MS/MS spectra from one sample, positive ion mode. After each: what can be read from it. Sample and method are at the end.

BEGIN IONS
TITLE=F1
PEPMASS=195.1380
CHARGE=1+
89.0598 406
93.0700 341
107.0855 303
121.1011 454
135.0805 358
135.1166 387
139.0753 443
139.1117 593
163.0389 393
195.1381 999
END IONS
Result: The ion is C12H19O2+. RT 616 s.
Peaks:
- m/z 93.0700 C7H9+
- m/z 107.0855 C8H11+
- m/z 121.1011 C9H13+
- m/z 135.0805 C9H11O+
- m/z 135.1166 C10H15+
- m/z 139.0753 C8H11O2+
- m/z 139.1117 C9H15O+
- m/z 195.1381 precursor

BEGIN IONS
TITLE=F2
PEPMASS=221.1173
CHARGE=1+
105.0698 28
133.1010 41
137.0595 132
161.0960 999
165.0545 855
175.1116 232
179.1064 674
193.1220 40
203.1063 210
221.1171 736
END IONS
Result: The ion is C13H17O3+. RT 623 s.
Peaks:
- m/z 133.1010 C10H13+
- m/z 137.0595 C8H9O2+
- m/z 161.0960 C11H13O+
- m/z 165.0545 C9H9O3+
- m/z 175.1116 C12H15O+
- m/z 179.1064 C11H15O2+
- m/z 193.1220 C12H17O2+
- m/z 203.1063 C13H15O2+
- m/z 221.1171 precursor

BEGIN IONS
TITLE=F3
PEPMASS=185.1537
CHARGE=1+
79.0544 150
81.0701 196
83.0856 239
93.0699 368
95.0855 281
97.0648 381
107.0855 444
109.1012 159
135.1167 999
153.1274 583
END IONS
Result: The ion is C11H21O2+. RT 619 s.
Peaks:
- m/z 79.0544 C6H7+
- m/z 81.0701 C6H9+
- m/z 83.0856 C6H11+
- m/z 93.0699 C7H9+
- m/z 95.0855 C7H11+
- m/z 97.0648 C6H9O+
- m/z 107.0855 C8H11+
- m/z 109.1012 C8H13+
- m/z 135.1167 C10H15+
- m/z 153.1274 C10H17O+

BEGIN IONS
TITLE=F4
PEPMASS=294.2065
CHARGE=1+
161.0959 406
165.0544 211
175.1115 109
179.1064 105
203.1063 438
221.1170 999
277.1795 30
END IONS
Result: The ion is C17H28NO3+. Class: Benzene and substituted derivatives. RT 623 s.
Peaks:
- m/z 161.0959 C11H13O+
- m/z 165.0544 C9H9O3+
- m/z 175.1115 C12H15O+
- m/z 179.1064 C11H15O2+
- m/z 221.1170 C13H17O3+

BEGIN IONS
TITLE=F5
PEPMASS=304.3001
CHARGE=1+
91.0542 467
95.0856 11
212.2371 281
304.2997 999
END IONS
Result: The ion is C21H38N+. Class: Benzene and substituted derivatives. RT 622 s.
Peaks:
- m/z 91.0542 C7H7+
- m/z 212.2371 C14H30N+
- m/z 304.2997 precursor

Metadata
Source given for the study: environmental samples
Instrument: Q Exactive
Preparation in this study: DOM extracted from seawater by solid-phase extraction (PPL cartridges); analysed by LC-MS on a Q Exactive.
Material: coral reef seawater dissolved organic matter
Method: Q Exactive LC-MS
Extract: solid-phase extraction (PPL)
Setting: coral reef
Data set: DOM - Curacao Coral Reef
